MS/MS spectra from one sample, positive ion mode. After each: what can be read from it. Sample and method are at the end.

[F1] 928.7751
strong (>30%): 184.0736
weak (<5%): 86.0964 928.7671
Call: [M+H]+ of PC 46:1, C54H106NO8P.
Peak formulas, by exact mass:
  m/z 184.0736 C5H15NO4P+
  m/z 928.7671 precursor

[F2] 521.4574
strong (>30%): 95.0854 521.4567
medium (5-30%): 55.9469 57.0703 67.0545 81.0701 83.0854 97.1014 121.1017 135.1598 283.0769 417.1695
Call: Ion formula probably C33H61O4+.
Peak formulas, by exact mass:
  m/z 57.0703 C4H9+
  m/z 67.0545 C5H7+
  m/z 81.0701 C6H9+
  m/z 83.0854 C6H11+
  m/z 95.0854 C7H11+
  m/z 97.1014 C7H13+
  m/z 121.1017 C9H13+
  m/z 521.4567 precursor

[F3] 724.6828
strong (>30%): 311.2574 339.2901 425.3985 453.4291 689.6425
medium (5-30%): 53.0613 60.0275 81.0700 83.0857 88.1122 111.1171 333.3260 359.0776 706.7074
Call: Composition C45H90NO5+; not identified further. Class: Glycerolipids.
Peak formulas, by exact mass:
  m/z 81.0700 C6H9+
  m/z 83.0857 C6H11+
  m/z 111.1171 C8H15+
  m/z 311.2574 C19H35O3+
  m/z 339.2901 C21H39O3+
  m/z 425.3985 C27H53O3+
  m/z 453.4291 C29H57O3+
  m/z 689.6425 C45H85O4+ (H2O + NH3 lost)

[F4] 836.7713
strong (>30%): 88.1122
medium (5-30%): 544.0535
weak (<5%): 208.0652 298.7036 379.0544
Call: Composition C52H102NO6+; not identified further.

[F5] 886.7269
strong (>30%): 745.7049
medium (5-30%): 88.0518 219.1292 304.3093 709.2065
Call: Level 3: PE 46:1 | C51H100NO8P | [M+H]+.
Peak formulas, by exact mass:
  m/z 745.7049 C49H93O4+

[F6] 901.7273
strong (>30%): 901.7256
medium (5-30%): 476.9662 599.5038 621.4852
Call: Ion formula probably C57H98NaO6+.
Peak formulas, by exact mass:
  m/z 621.4852 C39H66NaO4+
  m/z 901.7256 precursor

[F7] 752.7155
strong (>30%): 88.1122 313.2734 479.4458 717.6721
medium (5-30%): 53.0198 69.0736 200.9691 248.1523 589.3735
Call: Composition C47H94NO5+; not identified further. Class: Glycerolipids.
Peak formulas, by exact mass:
  m/z 313.2734 C19H37O3+
  m/z 479.4458 C31H59O3+

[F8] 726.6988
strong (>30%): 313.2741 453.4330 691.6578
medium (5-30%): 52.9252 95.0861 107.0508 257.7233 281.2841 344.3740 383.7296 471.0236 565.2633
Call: Level 3: DG 16:0_26:0 | C45H88O5 | [M+NH4]+.
Peak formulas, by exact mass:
  m/z 95.0861 C7H11+
  m/z 281.2841 C19H37O+
  m/z 313.2741 C19H37O3+

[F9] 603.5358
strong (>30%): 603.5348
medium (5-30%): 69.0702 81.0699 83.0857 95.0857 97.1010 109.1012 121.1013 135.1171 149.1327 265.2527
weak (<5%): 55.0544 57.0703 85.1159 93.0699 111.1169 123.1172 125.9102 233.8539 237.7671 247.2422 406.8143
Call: C39H71O4+; most likely C39H72O5 as [M+H-H2O]+. No structure assigned. Class: Glycerolipids.
Peak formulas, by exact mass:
  m/z 55.0544 C4H7+
  m/z 57.0703 C4H9+
  m/z 69.0702 C5H9+
  m/z 81.0699 C6H9+
  m/z 83.0857 C6H11+
  m/z 93.0699 C7H9+
  m/z 95.0857 C7H11+
  m/z 97.1010 C7H13+
  m/z 109.1012 C8H13+
  m/z 111.1169 C8H15+
  m/z 121.1013 C9H13+
  m/z 123.1172 C9H15+
  m/z 135.1171 C10H15+
  m/z 149.1327 C11H17+
  m/z 247.2422 C18H31+
  m/z 265.2527 C18H33O+
  m/z 603.5348 precursor

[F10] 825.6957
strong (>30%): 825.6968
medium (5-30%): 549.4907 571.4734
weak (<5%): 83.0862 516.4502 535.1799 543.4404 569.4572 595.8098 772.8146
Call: C51H94NaO6+; most likely C51H94O6 as [M+Na]+. No structure assigned. Class: Glycerolipids.
Peak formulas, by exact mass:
  m/z 83.0862 C6H11+
  m/z 549.4907 C35H65O4+
  m/z 569.4572 C35H62NaO4+
  m/z 571.4734 C37H63O4+
  m/z 825.6968 precursor

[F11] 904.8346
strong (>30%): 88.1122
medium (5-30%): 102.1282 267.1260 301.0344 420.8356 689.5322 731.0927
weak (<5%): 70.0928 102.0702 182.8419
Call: Composition C57H110NO6+; not identified further.

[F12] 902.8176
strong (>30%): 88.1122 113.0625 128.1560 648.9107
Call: Composition C57H108NO6+; not identified further.

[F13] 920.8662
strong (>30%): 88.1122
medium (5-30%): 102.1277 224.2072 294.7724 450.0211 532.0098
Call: Composition C58H114NO6+; not identified further. Class: Glycerolipids.

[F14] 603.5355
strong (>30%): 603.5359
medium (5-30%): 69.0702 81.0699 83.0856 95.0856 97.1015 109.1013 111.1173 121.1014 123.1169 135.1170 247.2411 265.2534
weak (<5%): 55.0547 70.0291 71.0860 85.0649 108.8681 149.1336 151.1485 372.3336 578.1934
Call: C39H71O4+; most likely C39H72O5 as [M+H-H2O]+. No structure assigned. Class: Glycerolipids.
Peak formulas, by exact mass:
  m/z 55.0547 C4H7+
  m/z 69.0702 C5H9+
  m/z 71.0860 C5H11+
  m/z 81.0699 C6H9+
  m/z 83.0856 C6H11+
  m/z 85.0649 C5H9O+
  m/z 95.0856 C7H11+
  m/z 97.1015 C7H13+
  m/z 109.1013 C8H13+
  m/z 111.1173 C8H15+
  m/z 121.1014 C9H13+
  m/z 123.1169 C9H15+
  m/z 135.1170 C10H15+
  m/z 149.1336 C11H17+
  m/z 151.1485 C11H19+
  m/z 265.2534 C18H33O+
  m/z 603.5359 precursor

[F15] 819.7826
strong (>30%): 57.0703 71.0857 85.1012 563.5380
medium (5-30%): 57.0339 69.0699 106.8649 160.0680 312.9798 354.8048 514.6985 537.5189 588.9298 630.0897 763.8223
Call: C53H103O5+; most likely C53H102O5 as [M+H]+. No structure assigned. Class: Glycerolipids.
Peak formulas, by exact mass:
  m/z 57.0339 C3H5O+
  m/z 57.0703 C4H9+
  m/z 69.0699 C5H9+
  m/z 71.0857 C5H11+
  m/z 85.1012 C6H13+

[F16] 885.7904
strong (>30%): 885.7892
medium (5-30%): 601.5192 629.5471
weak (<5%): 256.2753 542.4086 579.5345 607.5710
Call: Ion formula probably C55H106NaO6+.
Peak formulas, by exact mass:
  m/z 601.5192 C37H70NaO4+
  m/z 629.5471 C39H74NaO4+
  m/z 885.7892 precursor

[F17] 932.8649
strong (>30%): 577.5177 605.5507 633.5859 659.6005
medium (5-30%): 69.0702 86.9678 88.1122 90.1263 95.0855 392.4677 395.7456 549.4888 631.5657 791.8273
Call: Composition C59H114NO6+; not identified further. Class: Glycerolipids.
Peak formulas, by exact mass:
  m/z 69.0702 C5H9+
  m/z 95.0855 C7H11+
  m/z 549.4888 C35H65O4+
  m/z 577.5177 C37H69O4+
  m/z 605.5507 C39H73O4+
  m/z 631.5657 C41H75O4+
  m/z 659.6005 C43H79O4+

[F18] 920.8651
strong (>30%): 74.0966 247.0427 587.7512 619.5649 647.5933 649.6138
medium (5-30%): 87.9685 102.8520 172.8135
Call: Composition C58H114NO6+; not identified further. Class: Glycerolipids.
Peak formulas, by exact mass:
  m/z 619.5649 C40H75O4+
  m/z 649.6138 C42H81O4+

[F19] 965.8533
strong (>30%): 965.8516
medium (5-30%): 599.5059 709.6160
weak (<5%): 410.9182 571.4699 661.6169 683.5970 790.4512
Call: Ion formula probably C61H114NaO6+.
Peak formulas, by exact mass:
  m/z 571.4699 C35H64NaO4+
  m/z 599.5059 C39H67O4+
  m/z 965.8516 precursor

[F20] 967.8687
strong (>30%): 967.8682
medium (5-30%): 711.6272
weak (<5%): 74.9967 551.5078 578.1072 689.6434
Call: Ion formula probably C61H116NaO6+.
Peak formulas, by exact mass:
  m/z 711.6272 C45H84NaO4+
  m/z 967.8682 precursor

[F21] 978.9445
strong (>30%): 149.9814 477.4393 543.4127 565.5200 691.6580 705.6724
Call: [M+NH4]+ of TG 59:0, C62H120O6 (rule-based lipid annotation).
Peak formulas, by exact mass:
  m/z 565.5200 C36H69O4+

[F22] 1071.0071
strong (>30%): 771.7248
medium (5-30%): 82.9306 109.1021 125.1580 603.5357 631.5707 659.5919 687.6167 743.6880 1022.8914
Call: Ion formula probably C69H132NO6+.
Peak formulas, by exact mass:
  m/z 109.1021 C8H13+
  m/z 603.5357 C39H71O4+
  m/z 687.6167 C44H81NO4+•
  m/z 771.7248 C51H95O4+

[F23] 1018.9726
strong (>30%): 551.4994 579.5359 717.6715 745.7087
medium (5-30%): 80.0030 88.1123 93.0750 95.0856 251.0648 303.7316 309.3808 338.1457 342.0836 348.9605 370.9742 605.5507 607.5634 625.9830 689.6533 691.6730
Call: Level 4: C65H128NO6+.
Peak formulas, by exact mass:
  m/z 88.1123 C5H14N+
  m/z 95.0856 C7H11+
  m/z 579.5359 C37H71O4+
  m/z 605.5507 C39H73O4+
  m/z 745.7087 C49H93O4+

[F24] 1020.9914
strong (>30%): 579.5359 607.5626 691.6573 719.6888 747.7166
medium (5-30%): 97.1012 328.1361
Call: [M+NH4]+ of TG 62:0, C65H126O6 (rule-based lipid annotation).
Peak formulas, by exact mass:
  m/z 97.1012 C7H13+
  m/z 579.5359 C37H71O4+

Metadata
Species: Homo sapiens
Acquired on: Thermo Q Exactive Orbitrap
Study design: Lipidomics of prostate cancer 22Rv1 cells comparing control with two CRISPR knockouts of THEM6, a gene linked to treatment resistance and lipid homeostasis. Each cell line was extracted in three biological replicates with three technical injections each.
Material: prostate cancer cells
Strain: 22Rv1
Genotype: THEM6 knockout 1 (CRISPR)
Extract: butanol-methanol 1:1
Sample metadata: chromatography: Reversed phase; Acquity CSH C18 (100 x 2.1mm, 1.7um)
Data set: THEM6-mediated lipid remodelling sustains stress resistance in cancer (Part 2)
